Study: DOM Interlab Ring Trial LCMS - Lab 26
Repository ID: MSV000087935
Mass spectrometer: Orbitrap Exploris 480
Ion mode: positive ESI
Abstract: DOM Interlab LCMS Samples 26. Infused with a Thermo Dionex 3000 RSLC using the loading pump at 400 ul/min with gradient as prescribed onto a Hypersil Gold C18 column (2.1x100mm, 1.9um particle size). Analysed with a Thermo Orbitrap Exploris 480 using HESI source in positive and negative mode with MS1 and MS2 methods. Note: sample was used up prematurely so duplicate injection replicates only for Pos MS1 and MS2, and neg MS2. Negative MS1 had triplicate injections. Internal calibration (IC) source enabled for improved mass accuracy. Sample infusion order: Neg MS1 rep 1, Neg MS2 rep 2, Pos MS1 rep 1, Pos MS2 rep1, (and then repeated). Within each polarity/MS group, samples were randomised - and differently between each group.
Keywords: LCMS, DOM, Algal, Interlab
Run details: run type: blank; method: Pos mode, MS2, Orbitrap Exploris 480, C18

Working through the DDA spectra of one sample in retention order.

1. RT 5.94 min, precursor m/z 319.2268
**vs > 50 %** 273.2213 [C19H29O+ loss of CH2O2]; 319.2268 [C20H31O3+ precursor]
**s 20–50 %** 202.0777; 255.2106 [C19H27+ loss of CH2O2 + H2O]; 301.2162 [C20H29O2+ loss of H2O]
**m 5–20 %** 59.0491 [C3H7O+]; 95.0856 [C7H11+]; 109.1012 [C8H13+]; 121.1011 [C9H13+ loss of C11H18O3]; 139.1118 [C9H15O+ loss of C11H16O2]; 147.1168 [C11H15+ loss of C9H16O3]; 165.1273 [C11H17O+ loss of C9H14O2]; 191.1430 [C13H19O+ loss of C7H12O2]; 283.2054 [C20H27O+ loss of 2 H2O]
**w ≤ 5 %** 81.0697 [C6H9+]; 107.0855 [C8H11+]; 119.0855 [C9H11+]; 123.1169 [C9H15+ loss of C11H16O3]; 125.0961; 133.1013 [C10H13+ loss of C10H18O3]; 135.1168 [C10H15+ loss of C10H16O3]; 145.1014; 149.1327 [C11H17+ loss of C9H14O3]; 159.1167 [C12H15+ loss of C8H16O3]; 167.1064; 173.1326 [C13H17+ loss of C7H14O3]; 177.1270 [C12H17O+ loss of C8H14O2]; 179.1068; 199.1481 [C15H19+ loss of C5H12O3]; 203.0841; 203.1428 [C14H19O+ loss of C6H12O2]; 213.1637; 215.1793 [C16H23+ loss of C4H8O3]; 227.1796 [C17H23+ loss of C3H8O3]; 229.1953; 259.2057 [C18H27O+ loss of C2H4O2]
Interpretation: Ion formula C20H31O3+; adduct and structure open. Likely class: Prenol lipids. Estimated probability 1.00.

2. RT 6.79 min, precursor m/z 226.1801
**vs > 50 %** 226.1802 [C13H24NO2+ precursor]
**s 20–50 %** 163.1482 [C12H19+ loss of CH5NO2]; 180.1747 [C12H22N+ loss of CH2O2]
**m 5–20 %** 81.0699 [C6H9+ loss of C7H15NO2]; 83.0855 [C6H11+ loss of C7H13NO2]; 95.0855 [C7H11+ loss of C6H13NO2]; 97.1011 [C7H13+ loss of C6H11NO2]; 107.0856 [C8H11+ loss of C5H13NO2]; 121.1012 [C9H13+ loss of C4H11NO2]; 173.1324 [C13H17+ loss of 2 H2O + NH3]; 181.1587 [C12H21O+ loss of CH3NO]; 198.1853 [C12H24NO+ loss of CO]; 202.0777; 208.1696 [C13H22NO+ loss of H2O]
**w ≤ 5 %** 55.0542 [C4H7+ loss of C9H17NO2]; 57.0699 [C4H9+ loss of C9H15NO2]; 67.0542 [C5H7+ loss of C8H17NO2]; 69.0699 [C5H9+ loss of C8H15NO2]; 71.0855 [C5H11+ loss of C8H13NO2]; 79.0542; 93.0699 [C7H9+ loss of C6H15NO2]; 97.0648 [C6H9O+ loss of C7H15NO]; 100.0756 [C5H10NO+ loss of C8H14O]; 109.1010 [C8H13+ loss of C5H11NO2]; 110.0964 [C7H12N+ loss of C6H12O2]; 111.0805 [C7H11O+ loss of C6H13NO]; 114.0914 [C6H12NO+ loss of C7H12O]; 123.1169 [C9H15+ loss of C4H9NO2]; 124.1120 [C8H14N+ loss of C5H10O2]; 125.0961 [C8H13O+ loss of C5H11NO]; 128.1070 [C7H14NO+ loss of C6H10O]; 131.0858 [C10H11+ loss of C3H13NO2]; 135.1167 [C10H15+ loss of C3H9NO2]; 138.1279 [C9H16N+ loss of C4H8O2]; 190.1591 [C13H20N+ loss of 2 H2O]; 203.0829
Interpretation: Ion formula C13H24NO2+; adduct and structure open. Estimated probability 0.99.

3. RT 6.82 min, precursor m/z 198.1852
**vs > 50 %** 198.1852 [C12H24NO+ precursor]
**s 20–50 %** 83.0855 [C6H11+ loss of C6H13NO]; 163.1481 [C12H19+ loss of H2O + NH3]; 181.1587 [C12H21O+ loss of NH3]
**m 5–20 %** 57.0698 [C4H9+ loss of C8H15NO]; 69.0698 [C5H9+ loss of C7H15NO]; 81.0698 [C6H9+ loss of C6H15NO]; 86.0601; 95.0855 [C7H11+ loss of C5H13NO]; 97.0648 [C6H9O+ loss of C6H15N]; 97.1011 [C7H13+ loss of C5H11NO]; 100.0755 [C5H10NO+ loss of C7H14]; 107.0856 [C8H11+ loss of C4H13NO]; 111.0804 [C7H11O+ loss of C5H13N]; 114.0914 [C6H12NO+ loss of C6H12]; 128.1069 [C7H14NO+ loss of C5H10]
**w ≤ 5 %** 55.0542 [C4H7+ loss of C8H17NO]; 57.0334 [C3H5O+ loss of C9H19N]; 67.0542 [C5H7+ loss of C7H17NO]; 71.0491 [C4H7O+ loss of C8H17N]; 71.0856 [C5H11+ loss of C7H13NO]; 83.0492 [C5H7O+ loss of C7H17N]; 85.0648 [C5H9O+ loss of C7H15N]; 93.0699 [C7H9+ loss of C5H15NO]; 109.1011 [C8H13+ loss of C4H11NO]; 111.1169 [C8H15+ loss of C4H9NO]; 112.9763; 121.1012 [C9H13+ loss of C3H11NO]; 123.1168 [C9H15+ loss of C3H9NO]; 125.0962 [C8H13O+ loss of C4H11N]; 133.9676; 135.1167 [C10H15+ loss of C2H9NO]; 139.1117 [C9H15O+ loss of C3H9N]; 139.1482 [C10H19+ loss of C2H5NO]; 142.1227 [C8H16NO+ loss of C4H8]; 156.1747
Interpretation: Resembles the [M+H-H2O]+ spectrum of 12-Hydroxy lauric acid (O=C(O)CCCCCCCCCCCO, m/z 199.1693); the precursor differs by +HN -O. That gives C12H24NO+. Reads as O replaced by NH (such as acid to amide).

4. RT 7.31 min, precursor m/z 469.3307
**vs > 50 %** 469.3313 [C30H45O4+ precursor]
**s 20–50 %** 202.0777
**m 5–20 %** 175.1483 [C13H19+]; 189.1638 [C14H21+]; 203.0835; 235.1691 [C15H23O2+]; 451.3207 [C30H43O3+ loss of H2O]
**w ≤ 5 %** 61.9850; 81.0699 [C6H9+]; 95.0855 [C7H11+]; 119.0856 [C9H11+]; 121.1012 [C9H13+]; 123.0416; 133.1012 [C10H13+]; 139.0751; 147.1171 [C11H15+]; 161.1329 [C12H17+]; 182.1312; 199.1478 [C15H19+]; 202.0302; 205.1590; 209.0782; 217.1587 [C15H21O+]; 233.1535 [C15H21O2+]; 263.1645; 353.0435; 382.8872; 419.8439; 423.3248 [C29H43O2+ loss of CH2O2]; 439.3214 [C29H43O3+ loss of CH2O]; 442.8745
Interpretation: Ion formula C30H45O4+; adduct and structure open. Estimated probability 1.00.

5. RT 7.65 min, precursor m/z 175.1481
**vs > 50 %** 175.1481 [C13H19+ precursor]
**m 5–20 %** 93.0697 [C7H9+ loss of C6H10]; 119.0855 [C9H11+ loss of C4H8]; 133.1012 [C10H13+ loss of C3H6]; 147.1167 [C11H15+ loss of C2H4]; 151.9379
**w ≤ 5 %** 66.9928; 81.0698 [C6H9+ loss of C7H10]; 88.0214; 91.0541 [C7H7+ loss of C6H12]; 95.0855 [C7H11+ loss of C6H8]; 105.0697 [C8H9+ loss of C5H10]; 107.0853 [C8H11+ loss of C5H8]; 130.0318; 131.0858 [C10H11+ loss of C3H8]; 133.9263; 157.1014
Interpretation: Ion formula C13H19+; adduct and structure open. Estimated probability 1.00.

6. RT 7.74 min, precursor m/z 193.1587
**vs > 50 %** 175.1481 [C13H19+ loss of H2O]; 193.1587 [C13H21O+ precursor]
**s 20–50 %** 95.0855 [C7H11+ loss of C6H10O]; 133.1013 [C10H13+ loss of C3H8O]
**m 5–20 %** 67.0542 [C5H7+ loss of C8H14O]; 81.0698 [C6H9+ loss of C7H12O]; 91.0542 [C7H7+ loss of C6H14O]; 93.0699 [C7H9+ loss of C6H12O]; 105.0700 [C8H9+ loss of C5H12O]; 107.0855 [C8H11+ loss of C5H10O]; 109.1014 [C8H13+ loss of C5H8O]; 119.0857 [C9H11+ loss of C4H10O]; 121.1011 [C9H13+ loss of C4H8O]; 123.1168 [C9H15+ loss of C4H6O]; 135.0804; 135.1168 [C10H15+ loss of C3H6O]; 137.0962 [C9H13O+ loss of C4H8]; 147.1167 [C11H15+ loss of C2H6O]; 149.1323 [C11H17+ loss of C2H4O]; 151.1120 [C10H15O+ loss of C3H6]; 175.1115
**w ≤ 5 %** 57.0334 [C3H5O+ loss of C10H16]; 57.0697 [C4H9+ loss of C9H12O]; 69.0697 [C5H9+ loss of C8H12O]; 71.0491 [C4H7O+ loss of C9H14]; 83.0854 [C6H11+ loss of C7H10O]; 85.0646 [C5H9O+ loss of C8H12]; 97.0646 [C6H9O+ loss of C7H12]; 111.0803 [C7H11O+ loss of C6H10]; 123.0806; 125.9640; 147.0803; 151.0752; 165.1276; 175.0749; 178.9904
Interpretation: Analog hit: 12-Hydroxy lauric acid | O=C(O)CCCCCCCCCCCO | [M+H-2H2O]+ | delta +12.0000 | +C. That gives C13H21O+. The scaffold is a hypothesis.

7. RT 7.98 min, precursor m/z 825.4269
**vs > 50 %** 141.0183 [C6H5O4+]; 437.3415 [C30H45O2+]
**s 20–50 %** 159.0288 [C6H7O5+]; 189.1639 [C14H21+]; 202.0777; 409.3466 [C29H45O+]; 455.3521 [C30H47O3+]
**m 5–20 %** 95.0854 [C7H11+]; 109.1012 [C8H13+]; 121.1012 [C9H13+]; 135.1169 [C10H15+]; 149.1325 [C11H17+]; 161.1327 [C12H17+]; 175.1485 [C13H19+]; 177.1638 [C13H21+]; 201.1638 [C15H21+]; 203.1795 [C15H23+]; 207.1741 [C14H23O+]; 215.1791 [C16H23+]; 235.1691 [C15H23O2+]; 249.1846 [C16H25O2+]; 261.1848 [C17H25O2+]; 289.2159 [C19H29O2+]; 317.0507 [C12H13O10+]; 329.2482 [C22H33O2+]; 397.3109 [C27H41O2+]; 613.3734 [C36H53O8+]
**w ≤ 5 %** 107.0855 [C8H11+]; 133.1013 [C10H13+]; 147.1169 [C11H15+]; 163.1482 [C12H19+]; 177.0396 [C6H9O6+]; 193.1583 [C13H21O+]; 203.0848; 219.1748 [C15H23O+]; 301.2169 [C20H29O2+]
Interpretation: C42H65O16+; most likely C42H64O16 as [M+H]+. No structure assigned. Likely class: Prenol lipids. Estimated probability 0.98.

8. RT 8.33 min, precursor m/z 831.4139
**vs > 50 %** 831.4135 [C42H64NaO15+ precursor]
**s 20–50 %** 375.0535 [C12H16NaO12+]
**m 5–20 %** 199.0214 [C6H8NaO6+]; 202.0777; 217.0319 [C6H10NaO7+]; 655.3822 [C36H56NaO9+ loss of C6H8O6]
**w ≤ 5 %** 95.0853; 119.0104 [C5H4NaO2+]; 137.0209; 163.0002 [C6H4NaO4+]; 177.1637; 177.8195; 181.0110 [C6H6NaO5+]; 191.1789 [C14H23+]; 203.0826; 203.1804; 235.1691 [C15H23O2+]; 277.9997; 283.0431 [C10H12NaO8+]; 357.0441; 393.0638 [C12H18NaO13+]; 461.3386; 479.3496 [C30H48NaO3+]; 489.2858; 823.8505
Interpretation: C42H64NaO15+; most likely C42H64O15 as [M+Na]+. No structure assigned. Estimated probability 0.96.
Chance of each structure for C42H64O15 [M+Na]+: Oleanane -2H, +1O, 1COOH, O-HexA-HexA, CC1(C(=O)O)CCC2(C)CCC3(C)C(=CCC4C5(C)CCC(OC6OC(C(=O)O)C(O)C(O)C6OC6OC(C(=O)O)C(O)C(O)C6O)C(C)(C)C5CCC43C)C2C1, p=0.10; other, p=0.90

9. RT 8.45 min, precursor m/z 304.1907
**vs > 50 %** 137.0598 [C8H9O2+ loss of C10H17NO]
**s 20–50 %** 168.1383 [C10H18NO+ loss of C8H8O2]; 202.0777
**m 5–20 %** 133.1012 [C10H13+ loss of C8H13NO3]
**w ≤ 5 %** 109.1011; 112.0757; 151.1118 [C10H15O+ loss of C8H11NO2]; 180.1384; 203.0817; 226.8930; 304.1914 [C18H26NO3+ precursor]
Interpretation: Ion formula C18H26NO3+; adduct and structure open. Likely class: Phenols. Estimated probability 1.00.

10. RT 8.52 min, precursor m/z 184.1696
**vs > 50 %** 184.1697 [C11H22NO+ precursor]
**s 20–50 %** 149.1324 [C11H17+ loss of H2O + NH3]; 167.1431 [C11H19O+ loss of NH3]
**m 5–20 %** 69.0697 [C5H9+ loss of C6H13NO]; 83.0855 [C6H11+ loss of C5H11NO]; 93.0700 [C7H9+ loss of C4H13NO]; 95.0855 [C7H11+ loss of C4H11NO]; 96.0890; 100.0756 [C5H10NO+ loss of C6H12]; 101.9496; 107.0860 [C8H11+ loss of C3H11NO]; 109.1012 [C8H13+ loss of C3H9NO]; 111.0806 [C7H11O+ loss of C4H11N]; 119.9604; 123.0806; 124.0837; 125.1323 [C9H17+ loss of C2H5NO]; 137.9709; 142.1590 [C9H20N+ loss of C2H2O]; 159.9693; 160.9870; 161.0390
Interpretation: Ion formula C11H22NO+; adduct and structure open. Estimated probability 1.00.
Chance of each structure for C11H23NO2 [M+H-H2O]+: 3-hydroxyundecanamide, CCCCCCCCC(O)CC(N)=O, p=0.18; other, p=0.82

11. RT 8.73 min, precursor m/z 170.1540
**vs > 50 %** 170.1540 [C10H20NO+ precursor]
**s 20–50 %** 135.1169 [C10H15+ loss of H2O + NH3]; 153.1274 [C10H17O+ loss of NH3]
**m 5–20 %** 69.0699 [C5H9+ loss of C5H11NO]; 81.0699 [C6H9+ loss of C4H11NO]; 86.0600; 95.0855 [C7H11+ loss of C3H9NO]; 97.0648 [C6H9O+ loss of C4H11N]; 100.0757 [C5H10NO+ loss of C5H10]; 107.0855 [C8H11+ loss of C2H9NO]; 111.0804 [C7H11O+ loss of C3H9N]; 111.1168 [C8H15+ loss of C2H5NO]; 114.0913 [C6H12NO+ loss of C4H8]
**w ≤ 5 %** 43.0178; 55.0542 [C4H7+ loss of C6H13NO]; 57.0335 [C3H5O+ loss of C7H15N]; 57.0699 [C4H9+ loss of C6H11NO]; 58.0651 [C3H8N+ loss of C7H12O]; 67.0542 [C5H7+ loss of C5H13NO]; 71.0492 [C4H7O+ loss of C6H13N]; 71.0855 [C5H11+ loss of C5H9NO]; 72.0808 [C4H10N+ loss of C6H10O]; 79.0544 [C6H7+ loss of C4H13NO]; 83.0492 [C5H7O+ loss of C5H13N]; 83.0855 [C6H11+ loss of C4H9NO]; 86.0963 [C5H12N+ loss of C5H8O]; 93.0699 [C7H9+ loss of C3H11NO]; 109.1012 [C8H13+ loss of C2H7NO]; 110.0681; 125.1326; 128.1070; 128.1434 [C8H18N+ loss of C2H2O]; 152.1435 [C10H18N+ loss of H2O]
Interpretation: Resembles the [M+H-H2O]+ spectrum of 10-Hydroxydecanoic acid (O=C(O)CCCCCCCCCO, m/z 171.1380); the precursor differs by +HN -O. Ion formula C10H20NO+. Most simply O replaced by NH (such as acid to amide), position undetermined. The scaffold is a hypothesis.

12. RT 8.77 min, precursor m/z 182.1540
**vs > 50 %** 182.1539 [C11H20NO+ precursor]
**m 5–20 %** 69.0699 [C5H9+ loss of C6H11NO]; 109.1011 [C8H13+ loss of C3H7NO]; 114.0912 [C6H12NO+ loss of C5H8]; 126.0913 [C7H12NO+ loss of C4H8]; 133.1014 [C10H13+ loss of CH7NO]
**w ≤ 5 %** 47.8984; 58.0287 [C2H4NO+ loss of C9H16]; 59.0320; 81.0513; 96.0482; 123.1167 [C9H15+ loss of C2H5NO]; 135.1167 [C10H15+ loss of CH5NO]; 138.1279 [C9H16N+ loss of C2H4O]; 147.1167 [C11H15+ loss of H2O + NH3]; 151.1118 [C10H15O+ loss of CH5N]; 153.1270 [C10H17O+ loss of CH3N]; 165.1268 [C11H17O+ loss of NH3]
Interpretation: C11H20NO+; most likely C11H19NO as [M+H]+. No structure assigned. Estimated probability 0.79.

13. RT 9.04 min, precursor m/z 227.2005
**vs > 50 %** 95.0855 [C7H11+ loss of C7H16O2]; 109.1011 [C8H13+ loss of C6H14O2]; 151.1481 [C11H19+ loss of C3H8O2]; 191.1795 [C14H23+ loss of 2 H2O]; 202.0777
**s 20–50 %** 69.0699 [C5H9+ loss of C9H18O2]; 83.0854 [C6H11+ loss of C8H16O2]; 107.0854 [C8H11+ loss of C6H16O2]; 121.1012 [C9H13+ loss of C5H14O2]; 123.0803; 123.1168 [C9H15+ loss of C5H12O2]; 135.1169; 149.1324 [C11H17+ loss of C3H10O2]; 227.2007 [C14H27O2+ precursor]
**m 5–20 %** 71.0856 [C5H11+ loss of C9H16O2]; 81.0698 [C6H9+ loss of C8H18O2]; 85.0648 [C5H9O+ loss of C9H18O]; 93.0698 [C7H9+ loss of C7H18O2]; 97.1011 [C7H13+ loss of C7H14O2]; 99.0804 [C6H11O+ loss of C8H16O]; 111.1168 [C8H15+ loss of C6H12O2]; 125.0962 [C8H13O+ loss of C6H14O]; 127.1118 [C8H15O+ loss of C6H12O]; 139.1119 [C9H15O+ loss of C5H12O]; 141.1279 [C9H17O+ loss of C5H10O]; 149.0961; 165.1638 [C12H21+ loss of C2H6O2]; 167.1066; 167.1433 [C11H19O+ loss of C3H8O]; 169.0859; 203.0833; 209.1167; 209.1900 [C14H25O+ loss of H2O]
**w ≤ 5 %** 57.0699 [C4H9+ loss of C10H18O2]; 90.9765; 191.1071
Interpretation: C14H27O2+; most likely C14H26O2 as [M+H]+. No structure assigned. Estimated probability 0.99.

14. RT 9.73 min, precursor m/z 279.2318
**vs > 50 %** 279.2317 [C18H31O2+ precursor]
**s 20–50 %** 137.0961 [C9H13O+ loss of C9H18O]; 202.0777
**m 5–20 %** 69.0698 [C5H9+]; 95.0856 [C7H11+ loss of C11H20O2]; 109.1011 [C8H13+ loss of C10H18O2]; 121.1010 [C9H13+ loss of C9H18O2]; 123.1168 [C9H15+ loss of C9H16O2]; 135.1167 [C10H15+ loss of C8H16O2]; 139.1118 [C9H15O+ loss of C9H16O]; 149.1324 [C11H17+ loss of C7H14O2]; 151.1119 [C10H15O+ loss of C8H16O]; 193.1583 [C13H21O+ loss of C5H10O]; 203.0812; 203.1793 [C15H23+ loss of C3H8O2]; 219.1742 [C15H23O+ loss of C3H8O]; 243.2112 [C18H27+ loss of 2 H2O]; 261.2214 [C18H29O+ loss of H2O]
**w ≤ 5 %** 81.0699 [C6H9+ loss of C12H22O2]; 83.0854 [C6H11+ loss of C12H20O2]; 107.0855 [C8H11+ loss of C10H20O2]; 111.0439 [C6H7O2+ loss of C12H24]; 111.0804 [C7H11O+ loss of C11H20O]; 111.1165 [C8H15+ loss of C10H16O2]; 119.0857 [C9H11+ loss of C9H20O2]; 123.0804; 125.0960 [C8H13O+ loss of C10H18O]; 127.1116 [C8H15O+ loss of C10H16O]; 147.1163 [C11H15+ loss of C7H16O2]; 151.1480 [C11H19+ loss of C7H12O2]; 163.1114 [C11H15O+ loss of C7H16O]; 165.1274 [C11H17O+ loss of C7H14O]; 173.1321; 177.1276 [C12H17O+ loss of C6H14O]; 191.1427 [C13H19O+ loss of C5H12O]; 221.1902 [C15H25O+ loss of C3H6O]
Interpretation: Ion formula C18H31O2+; adduct and structure open. Estimated probability 1.00.

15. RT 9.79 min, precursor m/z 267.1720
**vs > 50 %** 98.9840 [H4O4P+ loss of C12H24]; 202.0777
**s 20–50 %** 123.0803
**m 5–20 %** 83.0853 [C6H11+ loss of C6H17O4P]; 95.0855 [C7H11+ loss of C5H17O4P]; 109.0649 [C7H9O+ loss of C5H19O3P]; 109.1010 [C8H13+ loss of C4H15O4P]; 121.1012 [C9H13+ loss of C3H15O4P]; 123.1168 [C9H15+ loss of C3H13O4P]; 135.1172 [C10H15+ loss of C2H13O4P]; 140.0111; 147.1170 [C11H15+ loss of CH13O4P]; 155.0467 [C4H12O4P+ loss of C8H16]; 169.0857; 203.0829; 209.0781; 209.1174; 249.1478; 249.1844; 267.1759
**w ≤ 5 %** 79.9165; 93.0699 [C7H9+ loss of C5H19O4P]; 111.0802 [C7H11O+ loss of C5H17O3P]; 116.9949; 125.0959 [C8H13O+ loss of C4H15O3P]; 133.1014 [C10H13+ loss of C2H15O4P]; 137.0964 [C9H13O+ loss of C3H15O3P]; 147.0805; 151.1121 [C10H15O+ loss of C2H13O3P]; 161.1325 [C12H17+ loss of H11O4P]; 163.1118 [C11H15O+ loss of CH13O3P]; 179.1059; 193.0840; 203.1434; 231.1376; 249.1124
Interpretation: C12H28O4P+; most likely C12H27O4P as [M+H]+. No structure assigned. Estimated probability 0.96.
Chance of each structure for C12H27O4P [M+H]+: Tributyl phosphate, CCCCOP(=O)(OCCCC)OCCCC, p=0.13; other, p=0.87

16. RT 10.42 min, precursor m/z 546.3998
**vs > 50 %** 202.0777
**s 20–50 %** 89.0596; 133.0860; 291.2317 [C19H31O2+]; 529.3743 [C29H53O8+ loss of NH3]
**m 5–20 %** 71.0856 [C5H11+]; 85.1013 [C6H13+]; 121.0648 [C8H9O+]; 165.0912 [C10H13O2+]; 177.1123; 203.0827; 335.2594; 403.2326 [C20H35O8+ loss of C9H21N]
**w ≤ 5 %** 95.0854 [C7H11+]; 99.0445 [C5H7O2+]; 147.0806 [C10H11O+]; 247.2060 [C17H27O+]; 346.1028; 399.0005
Interpretation: C29H56NO8+; most likely C29H52O8 as [M+NH4]+. No structure assigned. Estimated probability 0.99.
Chance of each structure for C29H52O8 [M+NH4]+: CCCCCCC(C)(C)c1ccc(OCCOCCOCCOCCOCCOCCOCCO)cc1, p=0.10; CCCCCCCCCc1ccc(OCCOCCOCCOCCOCCOCCOCCO)cc1, p=0.10; other, p=0.80

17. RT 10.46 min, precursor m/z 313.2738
**vs > 50 %** 313.2738 [C19H37O3+ precursor]
**m 5–20 %** 57.0335 [C3H5O+]; 57.0699 [C4H9+]; 71.0855 [C5H11+]; 81.0698 [C6H9+]; 83.0855 [C6H11+]; 85.1012 [C6H13+]; 95.0855 [C7H11+]; 109.1013 [C8H13+]; 202.0777
**w ≤ 5 %** 55.0542 [C4H7+]; 59.0491; 67.0542 [C5H7+]; 69.0699 [C5H9+]; 85.0645 [C5H9O+]; 89.0597; 97.0649; 97.1012 [C7H13+]; 99.1173 [C7H15+]; 103.0754 [C5H11O2+]; 107.0854 [C8H11+]; 115.0754; 117.0909; 121.1010 [C9H13+ loss of C10H24O3]; 123.0420; 123.0803; 123.1168 [C9H15+ loss of C10H22O3]; 125.0960; 137.1327 [C10H17+ loss of C9H20O3]; 181.0832; 183.0630; 203.0835; 221.2256; 239.2368 [C16H31O+ loss of C3H6O2]; 257.2471 [C16H33O2+ loss of C3H4O]; 298.2744
Interpretation: Ion formula C19H37O3+; adduct and structure open. Estimated probability 0.94.

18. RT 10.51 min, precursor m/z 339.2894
**vs > 50 %** 109.1011 [C8H13+]; 202.0777; 321.2787 [C21H37O2+ loss of H2O]
**s 20–50 %** 69.0698 [C5H9+]; 95.0855 [C7H11+]; 123.1167 [C9H15+]; 151.1481 [C11H19+ loss of C10H20O3]; 339.2893 [C21H39O3+ precursor]
**m 5–20 %** 81.0698 [C6H9+]; 83.0855 [C6H11+]; 97.1011 [C7H13+]; 107.0856 [C8H11+]; 111.0803 [C7H11O+]; 111.1168 [C8H15+]; 113.0598 [C6H9O2+]; 121.1011 [C9H13+]; 125.0961 [C8H13O+]; 127.1118 [C8H15O+]; 135.1167 [C10H15+]; 137.0572; 137.0961 [C9H13O+]; 137.1326 [C10H17+]; 139.1119 [C9H15O+]; 149.1324 [C11H17+ loss of C10H22O3]; 155.1069 [C9H15O2+ loss of C12H24O]; 163.1480 [C12H19+ loss of C9H20O3]; 179.1432 [C12H19O+ loss of C9H20O2]; 189.1638; 191.1796 [C14H23+ loss of C7H16O3]; 193.1587 [C13H21O+ loss of C8H18O2]; 203.0814; 209.0784; 235.2052 [C16H27O+ loss of C5H12O2]; 275.2736 [C20H35+ loss of CH2O2 + H2O]; 285.2577 [C21H33+ loss of 3 H2O]; 303.2686 [C21H35O+ loss of 2 H2O]
Interpretation: Ion formula C21H39O3+; adduct and structure open. Estimated probability 0.99.
